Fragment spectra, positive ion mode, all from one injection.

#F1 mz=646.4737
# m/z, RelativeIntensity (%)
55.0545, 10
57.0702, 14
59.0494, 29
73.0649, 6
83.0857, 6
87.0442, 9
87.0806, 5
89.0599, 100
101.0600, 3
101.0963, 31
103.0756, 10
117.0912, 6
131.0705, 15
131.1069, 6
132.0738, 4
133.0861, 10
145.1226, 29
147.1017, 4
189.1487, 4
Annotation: Fragment formulas: 145.1226 C8H17O2+, 101.0963 C6H13O+, 89.0599 C4H9O2+. Likely formula C31H64O12 ([M+NH4]+, ion C31H68NO12+). Likely class: Organooxygen compounds. tR 1092 s.

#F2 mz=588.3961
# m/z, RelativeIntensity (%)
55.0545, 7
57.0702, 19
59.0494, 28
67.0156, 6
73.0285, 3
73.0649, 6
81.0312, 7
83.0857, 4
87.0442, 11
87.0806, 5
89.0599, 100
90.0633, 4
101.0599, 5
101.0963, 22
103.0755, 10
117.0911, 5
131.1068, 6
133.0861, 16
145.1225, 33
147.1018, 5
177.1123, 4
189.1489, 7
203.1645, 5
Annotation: Peaks explained: 145.1225 C8H17O2+, 101.0963 C6H13O+, 89.0599 C4H9O2+, 59.0494 C3H7O+. Likely formula C27H54O12 ([M+NH4]+, ion C27H58NO12+). tR 1175 s.

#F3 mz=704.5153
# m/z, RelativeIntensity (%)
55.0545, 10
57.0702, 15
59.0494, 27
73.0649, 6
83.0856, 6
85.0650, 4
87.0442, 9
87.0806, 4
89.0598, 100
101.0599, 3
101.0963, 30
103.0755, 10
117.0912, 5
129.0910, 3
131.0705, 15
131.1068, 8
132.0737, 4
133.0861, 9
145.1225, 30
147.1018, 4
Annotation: Assigned ions: 145.1225 C8H17O2+, 101.0963 C6H13O+, 89.0598 C4H9O2+. Likely formula C34H70O13 ([M+NH4]+, ion C34H74NO13+). Likely class: Organooxygen compounds. tR 1113 s.

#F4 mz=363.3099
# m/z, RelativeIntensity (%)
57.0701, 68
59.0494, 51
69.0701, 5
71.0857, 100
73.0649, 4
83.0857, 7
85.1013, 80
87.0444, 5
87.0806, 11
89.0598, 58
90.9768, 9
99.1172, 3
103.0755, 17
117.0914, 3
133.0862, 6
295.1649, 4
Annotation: Peaks explained: 85.1013 C6H13+, 71.0857 C5H11+. Likely formula C20H42O5 ([M+H]+, ion C20H43O5+). Likely class: Organooxygen compounds. tR 1225 s.
Possible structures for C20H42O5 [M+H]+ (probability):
CCCCC(CC)COCC(C)OCC(C)OCC(C)OCC(C)O (16%)
CCCCCCCCOCC(C)OCC(C)OCC(C)OCC(C)O (14%)
3,6,9,12-Tetraoxatetracosan-1-ol, CCCCCCCCCCCCOCCOCCOCCOCCO (7%)
2-[2-[2-(2-octoxypropoxy)propoxy]propoxy]propan-1-ol, CCCCCCCCOC(C)COC(C)COC(C)COC(C)CO (4%)
CCCCC(CC)COC(C)COC(C)COC(C)COC(C)CO (3%)
something else (56%)

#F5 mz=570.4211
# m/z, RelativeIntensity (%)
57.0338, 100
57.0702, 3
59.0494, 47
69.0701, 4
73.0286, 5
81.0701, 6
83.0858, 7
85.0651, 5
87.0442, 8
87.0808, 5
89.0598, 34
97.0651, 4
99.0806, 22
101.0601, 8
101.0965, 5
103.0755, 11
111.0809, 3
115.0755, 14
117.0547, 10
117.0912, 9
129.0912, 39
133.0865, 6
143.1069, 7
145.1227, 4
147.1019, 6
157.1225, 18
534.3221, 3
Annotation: Assigned ions: 129.0912 C7H13O2+, 89.0598 C4H9O2+, 59.0494 C3H7O+, 57.0338 C3H5O+. Likely formula C28H56O10 ([M+NH4]+, ion C28H60NO10+). Likely class: Organooxygen compounds. tR 1113 s.

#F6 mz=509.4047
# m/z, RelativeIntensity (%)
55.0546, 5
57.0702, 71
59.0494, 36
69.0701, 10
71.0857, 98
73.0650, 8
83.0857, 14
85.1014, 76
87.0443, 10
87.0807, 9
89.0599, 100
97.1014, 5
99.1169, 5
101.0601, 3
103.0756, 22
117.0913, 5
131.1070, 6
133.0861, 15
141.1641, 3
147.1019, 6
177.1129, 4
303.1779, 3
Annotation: Fragment formulas: 85.1014 C6H13+, 71.0857 C5H11+, 59.0494 C3H7O+, 57.0702 C4H9+. Likely formula C27H56O8 ([M+H]+, ion C27H57O8+). Likely class: Organooxygen compounds. tR 1232 s.
Possible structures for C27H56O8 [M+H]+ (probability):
CCCCCCCCCCCCCOCCOCCOCCOCCOCCOCCOCCO (30%)
CC(C)CCCCCCCCCCOCCOCCOCCOCCOCCOCCOCCO (10%)
something else (60%)

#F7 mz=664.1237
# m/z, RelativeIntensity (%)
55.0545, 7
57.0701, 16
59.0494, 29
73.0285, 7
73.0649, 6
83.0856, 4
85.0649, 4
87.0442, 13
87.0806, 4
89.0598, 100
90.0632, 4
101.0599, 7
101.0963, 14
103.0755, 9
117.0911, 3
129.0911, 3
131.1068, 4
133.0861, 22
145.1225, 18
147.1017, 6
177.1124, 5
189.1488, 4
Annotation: Main product ions: 89.0598 C4H9O2+, 59.0494 C3H7O+. Level 4: C18H34NO23S+. tR 1193 s.

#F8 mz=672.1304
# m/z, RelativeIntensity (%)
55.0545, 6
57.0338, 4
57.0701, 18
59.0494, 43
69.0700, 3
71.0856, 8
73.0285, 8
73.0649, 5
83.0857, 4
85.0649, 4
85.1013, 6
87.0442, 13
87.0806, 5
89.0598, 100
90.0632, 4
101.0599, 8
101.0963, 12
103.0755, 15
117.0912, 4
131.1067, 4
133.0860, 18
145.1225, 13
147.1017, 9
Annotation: Main product ions: 89.0598 C4H9O2+, 59.0494 C3H7O+. Level 4: C20H34NO22S+. tR 1219 s.

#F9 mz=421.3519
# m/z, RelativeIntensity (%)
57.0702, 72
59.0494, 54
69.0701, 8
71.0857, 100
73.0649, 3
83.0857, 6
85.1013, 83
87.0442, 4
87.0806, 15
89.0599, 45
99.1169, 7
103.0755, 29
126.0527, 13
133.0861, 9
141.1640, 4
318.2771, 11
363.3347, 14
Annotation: Assigned ions: 85.1013 C6H13+, 71.0857 C5H11+, 57.0702 C4H9+. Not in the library, but it fragments like Laureth-5 (CCCCCCCCCCCCOCCOCCOCCOCCOCCO) offset by +14.0157 = +CH2. (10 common, 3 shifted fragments) Formula C23H48O6, [M+H]+. The formula is firmer than the structure. tR 1242 s.

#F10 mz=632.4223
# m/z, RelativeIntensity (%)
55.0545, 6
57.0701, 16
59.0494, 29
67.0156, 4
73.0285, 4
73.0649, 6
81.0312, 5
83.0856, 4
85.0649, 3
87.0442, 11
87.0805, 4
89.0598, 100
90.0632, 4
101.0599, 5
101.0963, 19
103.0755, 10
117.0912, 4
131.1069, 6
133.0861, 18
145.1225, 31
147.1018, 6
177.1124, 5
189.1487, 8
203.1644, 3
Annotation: Assigned ions: 145.1225 C8H17O2+, 101.0963 C6H13O+, 89.0598 C4H9O2+, 59.0494 C3H7O+. Likely formula C29H58O13 ([M+NH4]+, ion C29H62NO13+). tR 1169 s.

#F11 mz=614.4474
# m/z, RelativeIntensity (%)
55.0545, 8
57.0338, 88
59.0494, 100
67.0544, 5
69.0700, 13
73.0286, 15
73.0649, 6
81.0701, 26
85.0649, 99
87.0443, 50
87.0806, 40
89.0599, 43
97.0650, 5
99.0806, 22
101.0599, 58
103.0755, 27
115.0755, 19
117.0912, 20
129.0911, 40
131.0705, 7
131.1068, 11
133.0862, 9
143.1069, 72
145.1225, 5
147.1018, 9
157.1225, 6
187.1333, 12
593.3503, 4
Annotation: Peaks explained: 143.1069 C8H15O2+, 85.0649 C5H9O+, 59.0494 C3H7O+, 57.0338 C3H5O+. Likely formula C30H60O11 ([M+NH4]+, ion C30H64NO11+). Likely class: Organooxygen compounds. tR 1095 s.

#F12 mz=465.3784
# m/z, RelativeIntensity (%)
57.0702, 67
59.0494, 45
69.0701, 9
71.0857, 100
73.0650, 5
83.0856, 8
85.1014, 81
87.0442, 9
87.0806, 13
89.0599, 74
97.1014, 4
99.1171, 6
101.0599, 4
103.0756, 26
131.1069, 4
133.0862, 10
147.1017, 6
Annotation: Fragment formulas: 85.1014 C6H13+, 71.0857 C5H11+. Level 3: related to the [M+H]+ ion of Laureth-5, CCCCCCCCCCCCOCCOCCOCCOCCOCCO, with +C3H6O (+58.0419 Da). (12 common, 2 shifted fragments) Likely C25H52O7, observed as [M+H]+. Treat the relationship as a lead only. tR 1236 s.

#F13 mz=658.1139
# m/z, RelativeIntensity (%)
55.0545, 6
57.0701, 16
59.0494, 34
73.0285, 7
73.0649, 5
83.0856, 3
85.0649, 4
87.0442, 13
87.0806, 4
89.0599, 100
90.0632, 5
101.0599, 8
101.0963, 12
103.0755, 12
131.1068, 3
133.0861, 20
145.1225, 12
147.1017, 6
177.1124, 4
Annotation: Precursor ion composition C19H32NO22S+; no structure assigned. tR 1191 s.

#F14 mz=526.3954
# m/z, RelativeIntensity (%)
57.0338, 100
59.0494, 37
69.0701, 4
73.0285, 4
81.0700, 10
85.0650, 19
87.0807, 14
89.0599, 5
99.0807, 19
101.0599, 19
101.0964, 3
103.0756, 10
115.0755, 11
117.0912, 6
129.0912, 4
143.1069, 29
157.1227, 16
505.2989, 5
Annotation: Peaks explained: 143.1069 C8H15O2+, 59.0494 C3H7O+, 57.0338 C3H5O+. Likely formula C26H52O9 ([M+NH4]+, ion C26H56NO9+). tR 1107 s.

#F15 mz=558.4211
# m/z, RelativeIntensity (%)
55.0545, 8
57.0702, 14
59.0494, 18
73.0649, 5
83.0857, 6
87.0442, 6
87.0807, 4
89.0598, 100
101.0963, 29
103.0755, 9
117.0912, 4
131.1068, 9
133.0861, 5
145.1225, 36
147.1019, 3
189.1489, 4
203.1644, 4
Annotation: Peaks explained: 145.1225 C8H17O2+, 101.0963 C6H13O+, 89.0598 C4H9O2+. Likely formula C27H56O10 ([M+NH4]+, ion C27H60NO10+). Likely class: Organooxygen compounds. tR 1095 s.
Possible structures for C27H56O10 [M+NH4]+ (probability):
CCCCCOCCOCCOCCOCCOCCOCCOCCOCCOCCOCCCC (10%)
CCCCOCCCOCCOCCOCCOCCOCCOCCOCCOCCOCCCC (in silico) (3%)
something else (87%)

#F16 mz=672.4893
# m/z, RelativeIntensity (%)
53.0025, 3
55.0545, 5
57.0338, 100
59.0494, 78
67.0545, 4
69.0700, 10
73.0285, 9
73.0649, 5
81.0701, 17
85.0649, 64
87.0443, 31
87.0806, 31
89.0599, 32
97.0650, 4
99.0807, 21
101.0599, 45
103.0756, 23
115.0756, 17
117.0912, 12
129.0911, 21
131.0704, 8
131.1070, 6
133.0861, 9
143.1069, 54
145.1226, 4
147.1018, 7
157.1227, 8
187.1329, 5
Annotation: Peaks explained: 143.1069 C8H15O2+, 85.0649 C5H9O+, 59.0494 C3H7O+, 57.0338 C3H5O+. Likely formula C33H66O12 ([M+NH4]+, ion C33H70NO12+). tR 1119 s.

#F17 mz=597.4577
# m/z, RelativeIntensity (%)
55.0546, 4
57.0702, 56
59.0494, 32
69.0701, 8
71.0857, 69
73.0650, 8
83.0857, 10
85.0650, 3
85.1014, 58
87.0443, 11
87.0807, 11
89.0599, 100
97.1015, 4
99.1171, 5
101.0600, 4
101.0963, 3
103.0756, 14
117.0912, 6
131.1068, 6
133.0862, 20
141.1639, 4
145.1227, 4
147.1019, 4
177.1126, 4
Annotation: Main product ions: 133.0862 C6H13O3+, 89.0599 C4H9O2+, 85.1014 C6H13+, 71.0857 C5H11+, 59.0494 C3H7O+, 57.0702 C4H9+. The ion is C31H65O10+. Likely class: Organooxygen compounds. tR 1230 s.

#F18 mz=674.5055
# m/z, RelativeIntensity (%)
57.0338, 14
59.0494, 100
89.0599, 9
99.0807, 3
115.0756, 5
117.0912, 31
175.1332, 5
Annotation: Main product ions: 117.0912 C6H13O2+, 59.0494 C3H7O+, 57.0338 C3H5O+. [M+NH4]+ of C33H68O12: PPG (11), CC(O)COC(C)COC(C)COC(C)COC(C)COC(C)COC(C)COC(C)COC(C)COC(C)COC(C)CO. Likely class: Organooxygen compounds. tR 1124 s.
Possible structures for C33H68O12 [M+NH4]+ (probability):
PPG (11), CC(O)COC(C)COC(C)COC(C)COC(C)COC(C)COC(C)COC(C)COC(C)COC(C)COC(C)CO (93%)
something else (7%)

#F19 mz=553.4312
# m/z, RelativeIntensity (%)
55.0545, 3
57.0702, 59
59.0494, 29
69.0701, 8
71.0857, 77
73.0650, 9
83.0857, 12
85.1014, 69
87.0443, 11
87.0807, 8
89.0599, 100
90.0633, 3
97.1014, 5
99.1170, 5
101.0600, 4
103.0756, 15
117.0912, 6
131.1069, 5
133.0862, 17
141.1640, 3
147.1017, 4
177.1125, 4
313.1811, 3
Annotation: Assigned ions: 89.0599 C4H9O2+, 71.0857 C5H11+. Likely formula C29H60O9 ([M+H]+, ion C29H61O9+). Likely class: Organooxygen compounds. tR 1230 s.
Possible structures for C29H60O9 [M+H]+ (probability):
CCCCCCCCCCCCCOCCOCCOCCOCCOCCOCCOCCOCCO (27%)
CCCCCCC(C)CCCCCOCCOCCOCCOCCOCCOCCOCCOCCO (in silico) (3%)
something else (70%)

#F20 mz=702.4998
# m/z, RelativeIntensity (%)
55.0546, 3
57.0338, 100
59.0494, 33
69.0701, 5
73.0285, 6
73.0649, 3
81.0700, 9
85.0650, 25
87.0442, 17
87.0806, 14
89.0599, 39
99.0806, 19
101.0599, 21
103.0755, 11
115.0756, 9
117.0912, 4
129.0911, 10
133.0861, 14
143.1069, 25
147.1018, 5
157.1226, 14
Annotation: Main product ions: 143.1069 C8H15O2+, 89.0599 C4H9O2+, 59.0494 C3H7O+, 57.0338 C3H5O+. Likely formula C34H68O13 ([M+NH4]+, ion C34H72NO13+). tR 1100 s.

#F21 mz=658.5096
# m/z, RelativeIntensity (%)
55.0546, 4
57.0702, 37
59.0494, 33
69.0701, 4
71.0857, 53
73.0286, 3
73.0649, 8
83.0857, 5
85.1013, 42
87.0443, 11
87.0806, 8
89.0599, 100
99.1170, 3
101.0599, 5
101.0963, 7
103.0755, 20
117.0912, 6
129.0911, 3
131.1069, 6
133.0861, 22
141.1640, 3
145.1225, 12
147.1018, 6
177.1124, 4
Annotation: Assigned ions: 89.0599 C4H9O2+, 85.1013 C6H13+, 71.0857 C5H11+. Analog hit: Polidocanol | CCCCCCCCCCCCOCCOCCOCCOCCOCCOCCOCCOCCOCCO | [M+NH4]+ | delta +58.0419 | +C3H6O. 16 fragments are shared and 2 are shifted. Likely C33H68O11, observed as [M+NH4]+. Treat the relationship as a lead only. tR 1223 s.

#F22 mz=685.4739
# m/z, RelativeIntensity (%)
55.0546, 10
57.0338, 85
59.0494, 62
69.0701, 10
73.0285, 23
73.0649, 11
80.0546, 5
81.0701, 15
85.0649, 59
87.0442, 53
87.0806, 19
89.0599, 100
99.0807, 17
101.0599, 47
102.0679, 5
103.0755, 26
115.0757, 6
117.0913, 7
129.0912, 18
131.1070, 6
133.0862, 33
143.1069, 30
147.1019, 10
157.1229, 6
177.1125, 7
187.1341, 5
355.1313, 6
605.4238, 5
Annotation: The ion is C34H69O13+. Another ion of the same compound would help confirm this. tR 1096 s.

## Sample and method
MS platform: Q Exactive HF
Study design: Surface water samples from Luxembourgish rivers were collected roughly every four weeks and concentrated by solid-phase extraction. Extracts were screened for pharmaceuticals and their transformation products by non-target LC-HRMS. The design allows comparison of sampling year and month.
This injection: setting: river, Luxembourg monitoring; extract: solid-phase extraction (HLB disk), acetonitrile/water 10:90; material: river surface water; method: LC-HRMS Q Exactive HF, positive mode
Dataset: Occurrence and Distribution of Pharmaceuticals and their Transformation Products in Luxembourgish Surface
